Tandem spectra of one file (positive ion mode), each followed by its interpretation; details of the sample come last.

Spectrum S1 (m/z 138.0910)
41.0386 <11> C3H5+; 43.0188 <8> C2H3O+
55.0535 <3> C4H7+; 79.0541 <47> C6H7+
79.0899 <2>; 80.0489 <7> C5H6N+
82.0648 <13> C5H8N+; 92.0475 <3>
93.0553 <3>; 94.0652 <18> C6H8N+
95.0727 <7>; 96.0809 <3> C6H10N+
104.0501 <3> C7H6N+; 110.0966 <7> C7H12N+
120.0824 <2>; 121.0888 <67> C8H11N+•
121.1253 <2>; 138.0912 <100> precursor
Call: Ion C8H12NO+, likely [M+H]+ of C8H11NO; structure open. (p = 0.70).
Ranked candidates: 2,4,6-Trimethylpyridine 1-oxide, Cc1cc(C)[n+]([O-])c(C)c1 as [M+H]+ (0.25); 1-hydroxy-2,4,5-trimethylpyridin-1-ium, Cc1cc(C)[n+](O)cc1C as [M]+ (0.13); 1-hydroxy-2,3,6-trimethylpyridin-1-ium, Cc1ccc(C)[n+](O)c1C as [M]+ (0.09); 1-hydroxy-2,3,4-trimethylpyridin-1-ium, Cc1cc[n+](O)c(C)c1C as [M]+ (0.07); 2,3,5-trimethyl-1-oxidopyridin-1-ium, Cc1cc(C)c(C)[n+]([O-])c1 as [M+H]+ (0.04); none of these (0.42)

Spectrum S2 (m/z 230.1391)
41.0388 <2> C3H5+; 42.0349 <10> C2H4N+
43.0543 <2> C3H7+; 44.0494 <2> C2H6N+
58.0631 <1>; 66.0338 <14> C4H4N+
82.0654 <6> C5H8N+; 96.0891 <2>
107.0600 <12> C6H7N2+; 107.0928 <1>
124.0869 <32> C6H10N3+; 148.0850 <9>
148.8215 <1>; 189.1088 <1>
202.2074 <2>; 212.2313 <1>
230.1389 <100> precursor
Call: Composition C12H16N5+; not identified further. (p = 0.94).

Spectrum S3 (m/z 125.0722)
42.0340 <60> C2H4N+; 55.0538 <28> C4H7+
80.0457 <25>; 82.0566 <49>
84.0448 <100> C4H6NO+; 84.0629 <35>
91.0553 <19>; 107.0578 <21>
109.0757 <30>; 125.0706 <89> precursor
Call: Composition C6H9N2O+; not identified further. (p = 0.91).

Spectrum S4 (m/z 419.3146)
40.9622 <6>; 43.0549 <18> C3H7+
57.0709 <58>; 59.0498 <5>
71.0854 <83> C5H11+; 85.1011 <54> C6H13+
86.1035 <12>; 88.0760 <12>
93.0324 <9>; 98.0816 <9>
123.0393 <3>; 127.1459 <4>
149.0227 <100> C8H5O3+; 150.0192 <2>
271.1057 <5>; 336.3129 <3>
361.1955 <5>; 419.3161 <4> precursor
Call: Level 2: Bis(3,5,5-trimethylhexyl) phthalate | C26H42O4 | [M+H]+ | CC(CCOC(=O)c1ccccc1C(=O)OCCC(C)CC(C)(C)C)CC(C)(C)C The spectrum does not separate it from Maxacalcitol (C=C1C(=CC=C2CCCC3(C)C2CCC3C(C)OCCC(C)(C)O)CC(O)CC1O).

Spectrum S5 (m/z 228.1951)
55.0549 <65> C4H7+; 57.0689 <19> C4H9+
67.0551 <85> C5H7+; 69.0709 <15> C5H9+
81.0685 <20>; 83.0856 <45> C6H11+
95.0859 <100> C7H11+; 97.0999 <3>
100.0739 <18>; 107.0867 <10>
109.1030 <9>; 123.1123 <21>
126.0886 <2>; 167.9857 <11>
213.0542 <21>
Call: Composition C13H26NO2+; not identified further. (p = 1.00).

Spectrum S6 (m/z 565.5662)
45.0444 <14>; 57.0685 <4>
59.0593 <9> C2H7N2+; 281.2954 <49> C18H37N2+
282.2791 <26> C18H36NO+; 283.2770 <8>
299.3031 <60> C18H39N2O+; 300.3028 <3>
309.3267 <28> C20H41N2+; 310.3102 <19> C20H40NO+
310.3338 <9>; 311.3111 <10>
327.3360 <99> C20H43N2O+; 328.3339 <10>
522.2571 <3>; 530.2786 <6>
549.6797 <4>; 565.5663 <100> precursor
Call: Ion C36H73N2O2+, likely [M+H]+ of C36H72N2O2; structure open. Class: Fatty Acyls. (p = 0.97).
Ranked candidates for C36H72N2O2 [M+H]+: N-[2-(hexadecanoylamino)ethyl]octadecanamide, CCCCCCCCCCCCCCCCCC(=O)NCCNC(=O)CCCCCCCCCCCCCCC (0.48); CCCCCCCCCCCCCCCCCC(=O)NC(C)NC(=O)CCCCCCCCCCCCCCC (in silico) (0.03); none of these (0.49)

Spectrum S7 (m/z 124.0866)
44.0217 <11>; 66.0331 <20> C4H4N+
70.0288 <17>; 80.0556 <12>
83.0610 <81> C4H7N2+; 92.0595 <3>
96.0872 <16>; 106.0659 <22>
107.0599 <33> C6H7N2+; 124.0852 <100>
Call: Composition C6H10N3+; not identified further. (p = 1.00).

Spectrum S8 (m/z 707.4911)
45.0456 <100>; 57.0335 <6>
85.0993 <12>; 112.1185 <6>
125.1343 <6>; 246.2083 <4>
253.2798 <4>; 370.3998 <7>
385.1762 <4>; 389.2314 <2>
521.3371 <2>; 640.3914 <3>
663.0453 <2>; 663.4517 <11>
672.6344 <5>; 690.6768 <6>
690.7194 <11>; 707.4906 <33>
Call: Unassigned.

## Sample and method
Sample origin: Homo sapiens
Instrument: 6545 Q-TOF LC/MS
Study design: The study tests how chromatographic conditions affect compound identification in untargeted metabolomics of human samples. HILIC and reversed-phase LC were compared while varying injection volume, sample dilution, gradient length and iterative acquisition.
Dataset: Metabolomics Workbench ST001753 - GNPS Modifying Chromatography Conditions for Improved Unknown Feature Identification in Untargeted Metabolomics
